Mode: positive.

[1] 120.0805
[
120.080 100% "C8H10N+ precursor"
103.053 27% "C8H7+ loss of NH3"
105.054 5%
93.062 4%
118.065 3%
]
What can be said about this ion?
Composition C8H10N+; not identified further. Retention 34 s.

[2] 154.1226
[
154.122 100% "C9H16NO+ precursor"
137.096 31% "C9H13O+ loss of NH3"
95.086 10% "C7H11+ loss of C2H5NO"
119.085 7% "C9H11+ loss of H2O + NH3"
109.102 6%
91.055 5%
93.069 4% "C7H9+ loss of C2H7NO"
110.096 3% "C7H12N+ loss of C2H4O"
136.111 3% "C9H14N+ loss of H2O"
138.100 2%
126.128 1% "C8H16N+ loss of CO"
79.055 1%
120.088 1%
92.056 1%
117.073 1%
109.070 1%
81.068 1%
112.112 1%
]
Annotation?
Composition C9H16NO+; not identified further. Retention 54 s.

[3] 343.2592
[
172.133 100% "C9H18NO2+ loss of C9H17NO2"
154.122 34% "C9H16NO+ loss of C9H19NO3"
137.096 14% "C9H13O+"
173.137 10%
155.107 3%
119.083 2%
95.085 1%
109.101 1%
138.099 1%
136.112 1%
]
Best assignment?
Composition C18H35N2O4+; not identified further. Likely class: Carboxylic acids and derivatives. Retention 55 s.

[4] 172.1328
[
172.133 100% "C9H18NO2+ precursor"
154.122 63% "C9H16NO+ loss of H2O"
137.096 26% "C9H13O+ loss of H2O + NH3"
95.085 12% "C7H11+ loss of C2H7NO2"
119.085 8% "C9H11+ loss of 2 H2O + NH3"
155.125 6%
109.100 5% "C8H13+ loss of CH5NO2"
93.070 4% "C7H9+ loss of C2H9NO2"
91.054 3% "C7H7+ loss of C2H11NO2"
138.099 2%
136.112 2% "C9H14N+ loss of 2 H2O"
126.127 1% "C8H16N+ loss of CH2O2"
110.099 1%
120.088 1%
96.089 1%
112.113 1%
]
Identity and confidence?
gabapentin, C9H17NO2, [M+H]+, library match (level 2). SMILES NCC1(CC(=O)O)CCCCC1. Compound class: Carboxylic acids and derivatives. Retention 61 s.

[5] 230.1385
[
230.139 100% "C11H20NO4+ precursor"
166.122 30% "C10H16NO+ loss of CH2O2 + H2O"
212.127 17% "C11H18NO3+ loss of H2O"
167.125 4%
138.127 4% "C9H16N+ loss of C2H4O4"
95.084 3%
137.093 2%
194.118 2% "C11H16NO2+ loss of 2 H2O"
93.070 1% "C7H9+ loss of C4H11NO4"
155.106 1% "C9H15O2+ loss of C2H5NO2"
119.085 1% "C9H11+ loss of C2H9NO4"
204.103 1%
167.979 1%
112.117 1%
139.078 1%
158.090 1%
163.031 1%
188.958 1%
213.131 1%
216.101 1%
121.100 1%
178.036 1%
117.073 1%
179.019 1%
183.109 1%
195.128 1%
113.097 1%
168.922 1%
]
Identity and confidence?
Likely formula C11H19NO4 ([M+H]+, ion C11H20NO4+). Likely class: Carboxylic acids and derivatives. Retention 83 s.
Ranked candidates for C11H19NO4 [M+H]+: O=C(O)CNCC1(CC(=O)O)CCCCC1 (in silico) 13%; CCCCCCC(=CC(=O)O)NCC(=O)O (in silico) 3%; something else 84%

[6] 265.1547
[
120.081 100% "C8H10N+ loss of C6H11NO3"
265.155 92% "C14H21N2O3+ precursor"
219.152 10%
261.132 10%
118.084 10%
234.994 10%
179.100 9%
130.069 8%
195.008 8%
257.037 8%
223.027 7%
119.089 6%
175.141 6%
231.022 6%
263.140 6%
146.075 6%
238.049 6%
93.068 6%
121.084 6%
236.090 6%
103.053 5% "C8H7+ loss of C6H14N2O3"
241.962 5%
247.146 5%
263.009 5%
166.056 4%
200.985 3%
]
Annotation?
Likely formula C14H20N2O3 ([M+H]+, ion C14H21N2O3+). Likely class: Carboxylic acids and derivatives. Retention 90 s.

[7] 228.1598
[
228.159 100% "C12H22NO3+ precursor"
210.149 72% "C12H20NO2+ loss of H2O"
95.084 5%
226.085 5%
202.133 4%
211.156 4%
217.072 4%
192.143 4%
93.071 4%
211.112 4%
150.953 3%
181.947 3%
223.003 3%
121.078 3%
165.098 3%
197.837 3%
175.116 3%
193.127 3%
91.053 3%
162.005 3%
186.957 3%
130.068 3%
204.011 3%
118.967 2%
109.100 2%
118.066 2%
191.114 2%
226.043 2%
]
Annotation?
Composition C12H22NO3+; not identified further. Retention 103 s.

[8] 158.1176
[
158.117 100% "C8H16NO2+ precursor"
97.065 29% "C6H9O+ loss of C2H7NO"
106.992 7%
83.084 4% "C6H11+ loss of C2H5NO2"
116.984 4%
125.001 4%
140.000 4%
122.097 4% "C8H12N+ loss of 2 H2O"
98.976 4%
130.121 4% "C7H16NO+ loss of CO"
143.016 4%
153.011 4%
97.088 3%
99.045 3%
97.105 3%
98.102 3%
95.079 3%
]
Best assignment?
Composition C8H16NO2+; not identified further. Retention 128 s.

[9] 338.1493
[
338.149 100% "C19H20N3O3+ precursor"
265.096 22% "C16H13N2O2+ from *Cc1c(-c2ccc(C(=O)O)cc2)nc2ccc(C)cn12"
266.102 13%
293.091 9% "C17H13N2O3+ loss of C2H7N"
221.107 5% "C15H13N2+ loss of C4H7NO3"
219.092 4% "C15H11N2+ loss of C4H9NO3"
220.099 3% "C15H12N2+•"
267.106 2%
205.076 1%
294.095 1%
222.109 1%
206.087 1%
]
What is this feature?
Zolpidem carboxylic acid, C19H19N3O3, [M+H]+, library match (level 2). SMILES Cc1ccc2nc(-c3ccc(C(=O)O)cc3)c(CC(=O)N(C)C)n2c1. (Organoheterocyclic compounds / Azoles). Retention 146 s.

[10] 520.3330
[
133.088 100%
503.305 79% "C22H47O12+ loss of NH3"
177.111 62% "C8H17O4+"
89.060 61% "C4H9O2+"
504.310 19%
459.278 16% "C20H43O11+ loss of C2H7NO"
221.139 14% "C10H21O5+"
175.095 11%
126.090 10%
460.296 10%
136.076 9%
87.044 9% "C4H7O2+"
103.038 9% "C4H7O3+"
283.199 9%
90.062 8%
283.173 8% "C12H27O7+"
510.710 8%
408.103 8%
415.255 8%
517.255 7%
111.985 7%
149.068 7%
257.141 7%
151.064 7%
171.108 7%
230.097 7%
234.143 7%
255.090 7%
]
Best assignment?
Composition C22H50NO12+; not identified further. Likely class: Organooxygen compounds. Retention 152 s.

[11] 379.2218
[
134.081 100% "C5H12NO3+"
86.096 50% "C5H12N+"
218.153 49% "C14H20NO+ loss of C6H11NO4"
361.212 35% "C20H29N2O4+ loss of H2O"
246.152 14%
116.069 11%
135.084 10%
219.154 10%
98.058 5%
343.198 5%
144.063 4%
229.151 4%
362.207 4%
192.078 3%
149.129 3%
359.252 3%
143.072 2%
211.143 2%
324.246 2%
377.235 2%
87.094 2%
249.195 2%
280.103 2%
80.051 2%
165.030 2%
209.060 2%
232.040 2%
257.194 2%
]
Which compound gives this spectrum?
Likely formula C20H30N2O5 ([M+H]+, ion C20H31N2O5+). Likely class: Carboxylic acids and derivatives. Retention 176 s.

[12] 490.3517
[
490.353 100% "C29H48NO5+ precursor"
430.333 60% "C27H44NO3+ loss of C2H4O2"
431.335 14%
412.320 10% "C27H42NO2+ loss of C2H6O3"
472.344 9%
161.131 6%
273.223 5%
473.348 3%
383.293 3% "C26H39O2+ loss of C3H9NO3"
413.323 3%
147.118 2%
255.207 2%
178.120 2%
432.332 1%
274.227 1%
121.065 1%
401.304 1%
156.102 1%
165.091 1%
414.333 1%
430.247 1%
119.087 1%
384.281 1%
341.171 1%
256.212 1%
120.087 1%
133.101 1%
159.120 1%
]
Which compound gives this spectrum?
Likely formula C29H47NO5 ([M+H]+, ion C29H48NO5+). Likely class: Steroids and steroid derivatives. Retention 187 s.
Ranked candidates for C29H47NO5 [M+H]+: CC(=O)OC1CC(CO)CNC12OC1CC3C4CCC5CC(O)CCC5(C)C4CCC3(C)C1C2C (in silico) 15%; CC(=O)OC1CCC2(C)C(CCC3C2CCC2(C)C3CC3OC4(NCC(CO)CC4O)C(C)C32)C1 (in silico) 3%; something else 82%

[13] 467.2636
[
245.154 100% "C16H21O2+"
269.154 98%
251.143 82% "C18H19O+"
203.107 60% "C13H15O2+"
273.148 46% "C17H21O3+ loss of C8H18O5"
183.116 40% "C14H15+"
315.159 31%
209.132 30% "C16H17+"
157.101 30% "C12H13+"
233.133 29% "C18H17+"
229.122 23% "C15H17O2+"
287.163 22% "C18H23O3+ loss of C7H16O5"
333.170 21% "C19H25O5+ loss of C6H14O3"
155.085 20% "C12H11+"
227.144 20% "C16H19O+"
246.155 19%
297.148 18%
270.158 17%
199.148 16% "C15H19+"
252.148 13%
142.076 13%
223.148 12% "C17H19+"
143.085 11% "C11H11+"
159.117 11% "C12H15+"
185.132 11% "C14H17+"
316.163 10%
279.137 9%
145.100 8% "C11H13+"
]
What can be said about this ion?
Likely formula C25H38O8 ([M+H]+, ion C25H39O8+). Retention 193 s.

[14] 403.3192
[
385.310 100% "C26H41O2+ loss of H2O"
403.318 26% "C26H43O3+ precursor"
386.308 15%
349.286 14% "C26H37+ loss of 3 H2O"
253.194 10%
367.297 7% "C26H39O+ loss of 2 H2O"
227.179 6% "C17H23+ loss of C9H20O3"
109.100 6% "C8H13+"
119.087 6%
275.197 6%
147.116 5% "C11H15+"
323.272 5% "C24H35+ loss of C2H8O3"
277.217 5% "C18H29O2+ loss of C8H14O"
199.154 4%
245.198 4%
257.184 4%
121.101 4%
282.234 4%
241.156 4%
267.210 3%
135.117 3%
201.167 3%
107.085 3%
145.104 3%
366.287 3%
241.190 3%
243.209 3%
83.083 3%
]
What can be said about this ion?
Composition C26H43O3+; not identified further. Retention 204 s.

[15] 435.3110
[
381.277 100% "C26H37O2+ loss of 3 H2O"
417.300 89% "C26H41O4+ loss of H2O"
353.285 85% "C25H37O+ loss of CH6O4"
399.290 63% "C26H39O3+ loss of 2 H2O"
418.299 35%
382.285 25% "C26H38O2+•"
435.316 24%
363.272 20%
400.295 18%
354.285 15%
371.292 12% "C25H39O2+ loss of CH2O2 + H2O"
355.264 12% "C24H35O2+ loss of C2H8O3"
371.314 11%
419.311 11%
401.303 10%
261.184 10% "C17H25O2+ loss of C9H18O3"
199.151 10%
161.129 9%
415.312 9%
385.308 9%
335.271 8% "C25H35+ loss of CH8O5"
413.300 8%
171.117 8% "C13H15+"
363.244 8%
215.184 7%
121.098 7%
227.139 7%
401.274 7%
]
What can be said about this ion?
Composition C26H43O5+; not identified further. Likely class: Steroids and steroid derivatives. Retention 209 s.

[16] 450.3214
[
414.301 100% "C26H40NO3+ loss of 2 H2O"
415.307 36%
211.147 17% "C16H19+"
119.084 17%
339.278 14%
321.257 10% "C24H33+ loss of C2H11NO5"
158.079 10%
135.119 9%
416.315 9%
109.101 8% "C8H13+"
133.099 8%
241.197 8%
163.145 7%
121.100 7% "C9H13+"
432.311 7% "C26H42NO4+ loss of H2O"
81.072 6%
161.131 6% "C12H17+"
203.177 6%
147.116 6% "C11H15+"
215.186 6%
177.132 5%
171.119 5%
229.163 5%
297.259 5% "C22H33+ loss of C4H11NO5"
225.165 5%
278.173 5% "C16H24NO3+ loss of C10H20O2"
215.142 5% "C15H19O+"
212.126 5%
]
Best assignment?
Composition C26H44NO5+; not identified further. Likely class: Steroids and steroid derivatives. Retention 217 s.
Ranked candidates for C26H43NO5 [M+H]+: glycodeoxycholic acid, CC(CCC(=O)NCC(=O)O)C1CCC2C3CCC4CC(O)CCC4(C)C3CC(O)C12C 38%; CC(CCC(=O)O)C1CCC2C3C(O)CC4CC(O)CC(C(=O)CN)C4(C)C3CCC12C 4%; Glycohyodeoxycholic acid, CC(CCC(=O)NCC(=O)O)C1CCC2C3CC(O)C4CC(O)CCC4(C)C3CCC12C 3%; something else 55%

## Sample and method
Source: Homo sapiens
Instrument: maXis
Study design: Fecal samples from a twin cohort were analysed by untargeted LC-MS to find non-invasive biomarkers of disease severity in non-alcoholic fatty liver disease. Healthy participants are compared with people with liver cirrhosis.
Clinical group: healthy
Extract: methanol-water (1:1)
Method: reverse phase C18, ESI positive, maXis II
Material: feces
Data set: twin study
Keywords: fecal, NAFLD, twins
